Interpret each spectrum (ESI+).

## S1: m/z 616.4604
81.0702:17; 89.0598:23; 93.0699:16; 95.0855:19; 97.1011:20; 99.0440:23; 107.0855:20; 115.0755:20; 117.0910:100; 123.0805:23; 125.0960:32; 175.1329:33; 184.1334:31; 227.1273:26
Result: Composition C30H66NO11+; not identified further. Confidence 0.91. Observed at 5.0 min.
Annotated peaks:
  81.0702 C6H9+
  89.0598 C4H9O2+
  93.0699 C7H9+
  95.0855 C7H11+
  97.1011 C7H13+
  99.0440 C5H7O2+
  107.0855 C8H11+
  115.0755 C6H11O2+
  117.0910 C6H13O2+
  123.0805 C8H11O+
  125.0960 C8H13O+
  175.1329 C9H19O3+
  184.1334 C10H18NO2+
  227.1273 C12H19O4+

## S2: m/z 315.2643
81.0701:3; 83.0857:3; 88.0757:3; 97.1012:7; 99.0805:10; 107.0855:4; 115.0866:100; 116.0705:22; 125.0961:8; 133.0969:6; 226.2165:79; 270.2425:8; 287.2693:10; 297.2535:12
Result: Ion C17H35N2O3+, likely [M+H]+ of C17H34N2O3; structure open. Confidence 0.89. Observed at 5.1 min.
Annotated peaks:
  97.1012 C7H13+
  99.0805 C6H11O+
  115.0866 C5H11N2O+
  116.0705 C5H10NO2+ loss of C12H25NO
  125.0961 C8H13O+ loss of C9H22N2O2
  133.0969 C5H13N2O2+ loss of C12H22O
  226.2165 C14H28NO+ loss of C3H7NO2
  270.2425 C16H32NO2+ loss of CH3NO
  287.2693 C16H35N2O2+ loss of CO
  297.2535 C17H33N2O2+ loss of H2O

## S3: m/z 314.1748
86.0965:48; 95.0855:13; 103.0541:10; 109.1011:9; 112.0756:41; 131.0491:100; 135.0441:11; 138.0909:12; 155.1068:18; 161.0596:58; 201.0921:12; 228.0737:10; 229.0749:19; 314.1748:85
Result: Composition C19H24NO3+; not identified further. Class: Benzodioxoles. Confidence 1.00. Observed at 5.4 min.
Annotated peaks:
  86.0965 C5H12N+
  95.0855 C7H11+
  103.0541 C8H7+
  109.1011 C8H13+
  112.0756 C6H10NO+
  131.0491 C9H7O+ loss of C10H17NO2
  135.0441 C8H7O2+ loss of C11H17NO
  138.0909 C8H12NO+ loss of C11H12O2
  155.1068 C9H15O2+ loss of C10H9NO
  161.0596 C10H9O2+ loss of C9H15NO
  314.1748 C19H24NO3+ precursor

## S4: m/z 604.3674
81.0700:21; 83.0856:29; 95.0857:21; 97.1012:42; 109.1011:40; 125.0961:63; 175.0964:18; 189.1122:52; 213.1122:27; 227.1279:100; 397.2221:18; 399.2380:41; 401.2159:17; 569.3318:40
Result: Ion C30H54NO11+, likely [M+NH4]+ of C30H50O11; structure open. Class: Glycerolipids. Confidence 0.97. Observed at 5.4 min.
Annotated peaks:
  81.0700 C6H9+
  83.0856 C6H11+
  95.0857 C7H11+
  97.1012 C7H13+
  109.1011 C8H13+
  125.0961 C8H13O+
  175.0964 C8H15O4+
  189.1122 C9H17O4+
  213.1122 C11H17O4+
  227.1279 C12H19O4+
  397.2221 C21H33O7+
  399.2380 C21H35O7+
  401.2159 C20H33O8+
  569.3318 C30H49O10+ loss of H2O + NH3

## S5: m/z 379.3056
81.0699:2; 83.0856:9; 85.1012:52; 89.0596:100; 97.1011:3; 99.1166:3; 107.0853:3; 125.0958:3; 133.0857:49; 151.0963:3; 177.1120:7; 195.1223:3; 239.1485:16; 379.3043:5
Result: Composition C20H43O6+; not identified further. Class: Organooxygen compounds. Confidence 1.00. Observed at 5.6 min.
Annotated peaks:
  83.0856 C6H11+
  85.1012 C6H13+
  89.0596 C4H9O2+
  133.0857 C6H13O3+
  177.1120 C8H17O4+
  239.1485 C10H23O6+ loss of C10H20
  379.3043 C20H43O6+ precursor

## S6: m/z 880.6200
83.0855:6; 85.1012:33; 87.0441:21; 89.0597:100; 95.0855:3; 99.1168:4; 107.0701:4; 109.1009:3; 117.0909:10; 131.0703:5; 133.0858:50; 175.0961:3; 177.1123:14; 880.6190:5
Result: Ion C42H90NO17+, likely [M+NH4]+ of C42H86O17; structure open. Class: Organooxygen compounds. Confidence 0.94. Observed at 5.7 min.
Ranked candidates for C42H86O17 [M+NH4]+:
  CCCCCCCCCCOCCOCCOCCOCCOCCOCCOCCOCCOCCOCCOCCOCCOCCOCCOCCOCCO (0.30)
  something else (0.70)
Annotated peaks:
  83.0855 C6H11+
  85.1012 C6H13+
  87.0441 C4H7O2+
  89.0597 C4H9O2+
  99.1168 C7H15+
  117.0909 C6H13O2+
  131.0703 C6H11O3+
  133.0858 C6H13O3+
  177.1123 C8H17O4+
  880.6190 C42H90NO17+ precursor

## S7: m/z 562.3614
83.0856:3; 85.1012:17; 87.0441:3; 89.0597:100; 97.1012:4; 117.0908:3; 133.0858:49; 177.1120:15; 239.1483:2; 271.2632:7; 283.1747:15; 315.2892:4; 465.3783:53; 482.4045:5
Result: Ion C25H56NO10S+, likely [M+NH4]+ of C25H52O10S; structure open. Class: Organic sulfuric acids and derivatives. Confidence 0.92. Observed at 6.5 min.
Ranked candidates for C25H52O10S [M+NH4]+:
  CCCCCCCCCCCCCOCCOCCOCCOCCOCCOCCOS(=O)(=O)O (0.47)
  something else (0.53)
Annotated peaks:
  85.1012 C6H13+
  89.0597 C4H9O2+
  133.0858 C6H13O3+
  177.1120 C8H17O4+
  271.2632 C17H35O2+
  283.1747 C12H27O7+
  465.3783 C25H53O7+ loss of H3NO3S

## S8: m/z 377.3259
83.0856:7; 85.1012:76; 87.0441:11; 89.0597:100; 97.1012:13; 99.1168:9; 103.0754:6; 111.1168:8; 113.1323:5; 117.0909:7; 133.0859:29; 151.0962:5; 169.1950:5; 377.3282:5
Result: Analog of Laureth-5 (CCCCCCCCCCCCOCCOCCOCCOCCOCCO); mass difference -30.0106, -CH2O. Ion C21H45O5+, neutral C21H44O5. The formula is firmer than the structure. Observed at 6.9 min.
Annotated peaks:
  83.0856 C6H11+
  85.1012 C6H13+
  87.0441 C4H7O2+
  97.1012 C7H13+
  99.1168 C7H15+
  103.0754 C5H11O2+
  111.1168 C8H15+
  113.1323 C8H17+
  117.0909 C6H13O2+
  151.0962 C6H15O4+
  169.1950 C12H25+
  377.3282 C21H45O5+ precursor

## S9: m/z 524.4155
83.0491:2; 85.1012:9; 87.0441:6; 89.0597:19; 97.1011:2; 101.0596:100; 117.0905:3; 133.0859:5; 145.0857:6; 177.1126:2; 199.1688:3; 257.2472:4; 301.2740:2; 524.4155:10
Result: Tentative composition C27H58NO8+. Confidence 0.51. Observed at 7.0 min.
Annotated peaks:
  85.1012 C6H13+
  87.0441 C4H7O2+
  101.0596 C5H9O2+
  145.0857 C7H13O3+
  524.4155 C27H58NO8+ precursor

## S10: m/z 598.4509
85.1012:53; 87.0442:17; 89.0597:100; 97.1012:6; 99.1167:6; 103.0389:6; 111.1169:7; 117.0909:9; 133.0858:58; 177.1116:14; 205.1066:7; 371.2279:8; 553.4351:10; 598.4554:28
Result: Ion C30H64NO10+, likely [M+NH4]+ of C30H60O10; structure open. Class: Carboxylic acids and derivatives. Confidence 0.95. Observed at 7.0 min.
Ranked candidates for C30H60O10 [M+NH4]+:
  CCCCCCCCCCCCCC(=O)OCCOCCOCCOCCOCCOCCOCCOCCO (0.22)
  something else (0.78)
Annotated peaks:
  85.1012 C6H13+
  87.0442 C4H7O2+
  89.0597 C4H9O2+
  97.1012 C7H13+
  99.1167 C7H15+
  103.0389 C4H7O3+
  111.1169 C8H15+
  117.0909 C6H13O2+
  133.0858 C6H13O3+
  177.1116 C8H17O4+
  205.1066 C9H17O5+
  371.2279 C16H35O9+
  598.4554 C30H64NO10+ precursor

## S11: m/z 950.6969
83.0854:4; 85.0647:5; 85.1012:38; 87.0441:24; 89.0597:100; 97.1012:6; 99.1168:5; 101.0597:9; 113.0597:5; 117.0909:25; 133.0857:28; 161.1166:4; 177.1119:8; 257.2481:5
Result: Ion C47H100NO17+, likely [M+NH4]+ of C47H96O17; structure open. Class: Organooxygen compounds. Confidence 0.93. Observed at 7.0 min.
Ranked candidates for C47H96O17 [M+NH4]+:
  CCCCCCCCCCCCCCCOCCOCCOCCOCCOCCOCCOCCOCCOCCOCCOCCOCCOCCOCCOCCOCCO (0.29)
  something else (0.71)
Annotated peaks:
  85.0647 C5H9O+
  85.1012 C6H13+
  87.0441 C4H7O2+
  89.0597 C4H9O2+
  97.1012 C7H13+
  99.1168 C7H15+
  101.0597 C5H9O2+
  113.0597 C6H9O2+
  117.0909 C6H13O2+
  133.0857 C6H13O3+
  177.1119 C8H17O4+
  257.2481 C16H33O2+

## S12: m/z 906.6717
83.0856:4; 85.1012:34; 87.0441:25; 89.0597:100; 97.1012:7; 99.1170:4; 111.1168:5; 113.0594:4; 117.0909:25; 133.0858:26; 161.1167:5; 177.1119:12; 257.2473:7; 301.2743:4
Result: Ion C45H96NO16+, likely [M+NH4]+ of C45H92O16; structure open. Confidence 0.91. Observed at 7.0 min.
Ranked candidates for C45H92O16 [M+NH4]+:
  CCCCCCCCCCCCCCCOCCOCCOCCOCCOCCOCCOCCOCCOCCOCCOCCOCCOCCOCCOCCO (0.22)
  something else (0.78)
Annotated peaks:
  85.1012 C6H13+
  87.0441 C4H7O2+
  89.0597 C4H9O2+
  97.1012 C7H13+
  99.1170 C7H15+
  111.1168 C8H15+
  117.0909 C6H13O2+
  133.0858 C6H13O3+
  161.1167 C8H17O3+
  177.1119 C8H17O4+
  257.2473 C16H33O2+
  301.2743 C18H37O3+

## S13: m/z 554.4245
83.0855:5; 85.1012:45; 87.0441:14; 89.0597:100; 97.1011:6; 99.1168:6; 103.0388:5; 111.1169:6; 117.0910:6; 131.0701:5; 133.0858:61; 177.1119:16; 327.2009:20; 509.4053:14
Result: Ion C28H60NO9+, likely [M+NH4]+ of C28H56O9; structure open. Class: Carboxylic acids and derivatives. Confidence 0.92. Observed at 7.1 min.
Ranked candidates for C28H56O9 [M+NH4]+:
  CCCCCCCCCCCCCOCCOCCOCCOCCOCCOCCOCCOC=O (in silico) (0.14)
  something else (0.86)
Annotated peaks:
  83.0855 C6H11+
  85.1012 C6H13+
  87.0441 C4H7O2+
  89.0597 C4H9O2+
  97.1011 C7H13+
  99.1168 C7H15+
  103.0388 C4H7O3+
  111.1169 C8H15+
  117.0910 C6H13O2+
  131.0701 C6H11O3+
  133.0858 C6H13O3+
  177.1119 C8H17O4+
  327.2009 C14H31O8+
  509.4053 C27H57O8+ loss of CH3NO

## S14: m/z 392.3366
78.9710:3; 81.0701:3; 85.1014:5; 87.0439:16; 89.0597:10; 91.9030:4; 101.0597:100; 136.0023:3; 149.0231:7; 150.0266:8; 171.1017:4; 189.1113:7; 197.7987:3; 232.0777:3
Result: Ion C21H46NO5+, likely [M+NH4]+ of C21H42O5; structure open. Confidence 0.94. Observed at 7.1 min.
Annotated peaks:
  85.1014 C6H13+
  87.0439 C4H7O2+
  101.0597 C5H9O2+
  189.1113 C9H17O4+

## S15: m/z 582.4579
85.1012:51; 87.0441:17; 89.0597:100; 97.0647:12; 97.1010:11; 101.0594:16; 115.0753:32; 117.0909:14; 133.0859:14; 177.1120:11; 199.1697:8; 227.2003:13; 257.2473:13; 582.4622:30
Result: Ion C30H64NO9+, likely [M+NH4]+ of C30H60O9; structure open. Confidence 0.93. Observed at 7.2 min.
Ranked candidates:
  C=COCCOCCOCCOCCOCCOCCOCCOCCOCCCCCCCCCCCC as [M+NH4]+ (0.09)
  CCCCCCCCCCCCOCCOCCOCCOCCOCCOCCOCCOCCOCCN as [M+H]+ (0.08)
  CCCCCCCCCCCCOCCOCCOCCOCCOCCOCCOCC1COC(C)(C)O1 as [M+NH4]+ (in silico) (0.03)
  something else (0.80)
Annotated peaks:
  85.1012 C6H13+
  87.0441 C4H7O2+
  89.0597 C4H9O2+
  97.0647 C6H9O+
  97.1010 C7H13+
  101.0594 C5H9O2+
  115.0753 C6H11O2+
  117.0909 C6H13O2+
  133.0859 C6H13O3+
  177.1120 C8H17O4+
  199.1697 C12H23O2+
  227.2003 C14H27O2+
  257.2473 C16H33O2+
  582.4622 C30H64NO9+ precursor

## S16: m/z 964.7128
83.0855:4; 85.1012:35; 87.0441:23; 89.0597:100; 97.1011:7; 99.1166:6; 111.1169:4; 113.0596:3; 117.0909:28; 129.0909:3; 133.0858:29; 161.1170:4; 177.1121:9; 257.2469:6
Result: Ion C48H102NO17+, likely [M+NH4]+ of C48H98O17; structure open. Confidence 0.93. Observed at 7.2 min.
Ranked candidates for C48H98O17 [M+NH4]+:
  CCCCCCCCCCCCCCCCOCCOCCOCCOCCOCCOCCOCCOCCOCCOCCOCCOCCOCCOCCOCCOCCO (0.30)
  something else (0.70)
Annotated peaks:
  85.1012 C6H13+
  87.0441 C4H7O2+
  89.0597 C4H9O2+
  97.1011 C7H13+
  99.1166 C7H15+
  111.1169 C8H15+
  117.0909 C6H13O2+
  133.0858 C6H13O3+
  161.1170 C8H17O3+
  177.1121 C8H17O4+
  257.2469 C16H33O2+

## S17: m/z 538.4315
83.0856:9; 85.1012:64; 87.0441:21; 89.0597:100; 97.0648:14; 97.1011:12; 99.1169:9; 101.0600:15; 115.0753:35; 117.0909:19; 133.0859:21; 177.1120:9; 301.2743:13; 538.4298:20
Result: Ion C28H60NO8+, likely [M+NH4]+ of C28H56O8; structure open. Confidence 0.93. Observed at 7.2 min.
Annotated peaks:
  83.0856 C6H11+
  85.1012 C6H13+
  87.0441 C4H7O2+
  97.0648 C6H9O+
  97.1011 C7H13+
  99.1169 C7H15+
  101.0600 C5H9O2+
  115.0753 C6H11O2+
  117.0909 C6H13O2+
  301.2743 C18H37O3+
  538.4298 C28H60NO8+ precursor

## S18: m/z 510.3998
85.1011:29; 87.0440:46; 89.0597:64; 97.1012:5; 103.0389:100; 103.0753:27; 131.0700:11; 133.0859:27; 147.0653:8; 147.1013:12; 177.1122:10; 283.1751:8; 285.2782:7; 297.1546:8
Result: Ion C26H56NO8+, likely [M+NH4]+ of C26H52O8; structure open. Confidence 0.94. Observed at 7.2 min.
Ranked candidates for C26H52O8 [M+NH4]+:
  CCCCCCCCCCCCCCOCCOCCOCCOCCOCCOCC(=O)O (0.13)
  something else (0.87)
Annotated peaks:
  85.1011 C6H13+
  87.0440 C4H7O2+
  89.0597 C4H9O2+
  97.1012 C7H13+
  103.0389 C4H7O3+
  103.0753 C5H11O2+
  131.0700 C6H11O3+
  133.0859 C6H13O3+
  147.0653 C6H11O4+
  147.1013 C7H15O3+
  177.1122 C8H17O4+
  283.1751 C12H27O7+
  285.2782 C18H37O2+
  297.1546 C12H25O8+

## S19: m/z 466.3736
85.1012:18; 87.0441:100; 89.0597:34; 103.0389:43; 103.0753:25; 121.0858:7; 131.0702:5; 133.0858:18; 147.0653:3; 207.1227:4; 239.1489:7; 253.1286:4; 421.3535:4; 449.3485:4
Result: Tentative composition C24H52NO7+. Confidence 0.52. Observed at 7.2 min.
Ranked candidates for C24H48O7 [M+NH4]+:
  CCCCCCCCCCCCCCOCCOCCOCCOCCOCC(=O)O (0.31)
  something else (0.69)
Annotated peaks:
  85.1012 C6H13+
  87.0441 C4H7O2+
  103.0389 C4H7O3+
  103.0753 C5H11O2+
  121.0858 C5H13O3+
  131.0702 C6H11O3+
  207.1227 C9H19O5+
  239.1489 C10H23O6+
  253.1286 C10H21O7+
  449.3485 C24H49O7+ loss of NH3

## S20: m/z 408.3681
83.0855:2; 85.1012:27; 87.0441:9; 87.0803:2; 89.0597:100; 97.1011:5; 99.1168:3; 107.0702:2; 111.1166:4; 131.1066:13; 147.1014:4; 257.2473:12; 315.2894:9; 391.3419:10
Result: Ion C22H50NO5+, likely [M+NH4]+ of C22H46O5; structure open. Class: Organooxygen compounds. Confidence 0.99. Observed at 7.3 min.
Ranked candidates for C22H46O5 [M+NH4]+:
  CCCCCCCCCCCCOCCOCCOCC(C)OCC(C)O (in silico) (0.05)
  2-[2-[2-(2-tetradecoxyethoxy)ethoxy]ethoxy]ethanol, CCCCCCCCCCCCCCOCCOCCOCCOCCO (0.05)
  something else (0.90)
Annotated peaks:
  85.1012 C6H13+
  87.0441 C4H7O2+
  97.1011 C7H13+
  131.1066 C7H15O2+
  315.2894 C19H39O3+ loss of C3H11NO2
  391.3419 C22H47O5+ loss of NH3

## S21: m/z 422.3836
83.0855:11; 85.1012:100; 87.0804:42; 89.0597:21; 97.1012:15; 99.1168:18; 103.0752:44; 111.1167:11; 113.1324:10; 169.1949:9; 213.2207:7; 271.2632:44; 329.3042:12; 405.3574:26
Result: Ion C23H52NO5+, likely [M+NH4]+ of C23H48O5; structure open. Class: Organooxygen compounds. Confidence 0.95. Observed at 7.6 min.
Ranked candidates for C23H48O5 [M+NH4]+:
  CCCCCCCCCCCCOCCOCC(C)OCC(C)OCC(C)O (in silico) (0.17)
  something else (0.83)
Annotated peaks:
  83.0855 C6H11+
  85.1012 C6H13+
  87.0804 C5H11O+
  97.1012 C7H13+
  99.1168 C7H15+
  103.0752 C5H11O2+
  111.1167 C8H15+
  113.1324 C8H17+
  169.1949 C12H25+
  213.2207 C14H29O+
  329.3042 C20H41O3+ loss of C3H11NO2
  405.3574 C23H49O5+ loss of NH3

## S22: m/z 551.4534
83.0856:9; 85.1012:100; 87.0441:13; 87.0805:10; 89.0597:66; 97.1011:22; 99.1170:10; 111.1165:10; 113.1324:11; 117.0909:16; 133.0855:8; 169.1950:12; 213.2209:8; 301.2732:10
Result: Ion C30H63O8+, likely [M+H]+ of C30H62O8; structure open. Class: Organooxygen compounds. Confidence 0.99. Observed at 7.7 min.
Annotated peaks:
  83.0856 C6H11+
  85.1012 C6H13+
  87.0441 C4H7O2+
  87.0805 C5H11O+
  97.1011 C7H13+
  99.1170 C7H15+
  111.1165 C8H15+
  113.1324 C8H17+
  117.0909 C6H13O2+
  169.1950 C12H25+
  213.2209 C14H29O+
  301.2732 C18H37O3+

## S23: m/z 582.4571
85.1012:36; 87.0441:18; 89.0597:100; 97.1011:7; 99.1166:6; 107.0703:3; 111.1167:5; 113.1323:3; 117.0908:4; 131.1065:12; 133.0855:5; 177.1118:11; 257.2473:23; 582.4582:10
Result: Ion C30H64NO9+, likely [M+NH4]+ of C30H60O9; structure open. Confidence 0.95. Observed at 7.8 min.
Ranked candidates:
  C=COCCOCCOCCOCCOCCOCCOCCOCCOCCCCCCCCCCCC as [M+NH4]+ (0.11)
  CCCCCCCCCCCCOCCOCCOCCOCCOCCOCCOCCOCCOCCN as [M+H]+ (0.08)
  CCCCCCCCCCCCOCCOCCOCCOCCOCCOCCOCC1COC(C)(C)O1 as [M+NH4]+ (in silico) (0.03)
  something else (0.78)
Annotated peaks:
  85.1012 C6H13+
  87.0441 C4H7O2+
  89.0597 C4H9O2+
  97.1011 C7H13+
  99.1166 C7H15+
  111.1167 C8H15+
  117.0908 C6H13O2+
  131.1065 C7H15O2+
  133.0855 C6H13O3+
  177.1118 C8H17O4+
  257.2473 C16H33O2+
  582.4582 C30H64NO9+ precursor

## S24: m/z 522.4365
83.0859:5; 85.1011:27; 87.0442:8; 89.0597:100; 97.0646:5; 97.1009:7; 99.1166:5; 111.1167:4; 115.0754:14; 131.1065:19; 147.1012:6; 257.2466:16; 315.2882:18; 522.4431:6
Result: Tentative composition C28H60NO7+. Confidence 0.51. Observed at 7.8 min.
Annotated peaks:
  83.0859 C6H11+
  85.1011 C6H13+
  87.0442 C4H7O2+
  97.0646 C6H9O+
  97.1009 C7H13+
  99.1166 C7H15+
  115.0754 C6H11O2+
  131.1065 C7H15O2+
  147.1012 C7H15O3+
  257.2466 C16H33O2+
  315.2882 C19H39O3+

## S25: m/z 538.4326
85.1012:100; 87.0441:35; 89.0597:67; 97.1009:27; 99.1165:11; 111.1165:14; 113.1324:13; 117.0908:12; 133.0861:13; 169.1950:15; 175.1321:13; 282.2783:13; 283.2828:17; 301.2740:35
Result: Ion C28H60NO8+, likely [M+NH4]+ of C28H56O8; structure open. Confidence 0.91. Observed at 7.9 min.
Annotated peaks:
  85.1012 C6H13+
  87.0441 C4H7O2+
  97.1009 C7H13+
  99.1165 C7H15+
  111.1165 C8H15+
  113.1324 C8H17+
  117.0908 C6H13O2+
  169.1950 C12H25+
  175.1321 C9H19O3+
  282.2783 C18H36NO+
  301.2740 C18H37O3+

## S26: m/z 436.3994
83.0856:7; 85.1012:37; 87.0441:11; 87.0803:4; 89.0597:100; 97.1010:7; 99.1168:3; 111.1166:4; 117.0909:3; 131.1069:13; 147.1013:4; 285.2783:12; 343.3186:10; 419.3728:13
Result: Ion C24H54NO5+, likely [M+NH4]+ of C24H50O5; structure open. Confidence 0.98. Observed at 7.9 min.
Ranked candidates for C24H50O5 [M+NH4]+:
  CCCCCCCCCCCCCCOCC(C)OCC(C)OCCOCCO (0.32)
  something else (0.68)
Annotated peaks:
  83.0856 C6H11+
  85.1012 C6H13+
  87.0441 C4H7O2+
  87.0803 C5H11O+
  97.1010 C7H13+
  131.1069 C7H15O2+
  147.1013 C7H15O3+
  419.3728 C24H51O5+ loss of NH3

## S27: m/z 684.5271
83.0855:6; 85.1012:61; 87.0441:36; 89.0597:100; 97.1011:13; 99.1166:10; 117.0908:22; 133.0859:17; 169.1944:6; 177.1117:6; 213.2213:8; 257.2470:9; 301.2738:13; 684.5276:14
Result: Ion C35H74NO11+, likely [M+NH4]+ of C35H70O11; structure open. Confidence 0.95. Observed at 7.9 min.
Ranked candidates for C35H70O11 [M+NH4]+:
  C=CCOCCOCCOCCOCCOCCOCCOCCOCCOCCOCCOCCCCCCCCCCCC (0.44)
  CCCCCCCCCCCCOCCOCCOCCOCCOCCOCCOCCOCCOCCOC1CCCCO1 (0.05)
  CCCCCCCCCCCCOCCOCCOCCOCCOCCOCCOCCOCCOCCC(=O)OC(C)(C)C (0.04)
  something else (0.47)
Annotated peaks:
  83.0855 C6H11+
  85.1012 C6H13+
  87.0441 C4H7O2+
  89.0597 C4H9O2+
  97.1011 C7H13+
  99.1166 C7H15+
  117.0908 C6H13O2+
  133.0859 C6H13O3+
  169.1944 C12H25+
  177.1117 C8H17O4+
  213.2213 C14H29O+
  257.2470 C16H33O2+
  301.2738 C18H37O3+
  684.5276 C35H74NO11+ precursor

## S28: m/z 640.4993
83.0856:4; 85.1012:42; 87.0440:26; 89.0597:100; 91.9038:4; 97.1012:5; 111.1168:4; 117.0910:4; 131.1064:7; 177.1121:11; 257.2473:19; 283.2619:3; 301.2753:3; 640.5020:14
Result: Ion C33H70NO10+, likely [M+NH4]+ of C33H66O10; structure open. Confidence 0.94. Observed at 7.9 min.
Ranked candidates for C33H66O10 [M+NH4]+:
  C=CCOCCOCCOCCOCCOCCOCCOCCOCCOCCOCCCCCCCCCCCC (0.53)
  CCCCCCCCCCCCOCCOCCOCCOCCOCCOCCOCCOCCC(=O)OC(C)(C)C (0.04)
  CCCCCCCCCCCCOCCOCCOCCOCCOCCOCCOCCOCCOC1CCCCO1 (0.04)
  something else (0.39)
Annotated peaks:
  83.0856 C6H11+
  85.1012 C6H13+
  87.0440 C4H7O2+
  89.0597 C4H9O2+
  97.1012 C7H13+
  111.1168 C8H15+
  131.1064 C7H15O2+
  177.1121 C8H17O4+
  257.2473 C16H33O2+
  640.5020 C33H70NO10+ precursor

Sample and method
Organism listed for the study: Homo sapiens
MS platform: Q Exactive
Preparation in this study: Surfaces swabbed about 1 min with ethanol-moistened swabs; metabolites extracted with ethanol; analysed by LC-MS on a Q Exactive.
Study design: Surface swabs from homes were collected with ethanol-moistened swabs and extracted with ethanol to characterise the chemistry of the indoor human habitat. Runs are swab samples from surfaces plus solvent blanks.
Extract: ethanol
Material: surface swab
Setting: house
Data set: Homechem LCMS data
Keywords: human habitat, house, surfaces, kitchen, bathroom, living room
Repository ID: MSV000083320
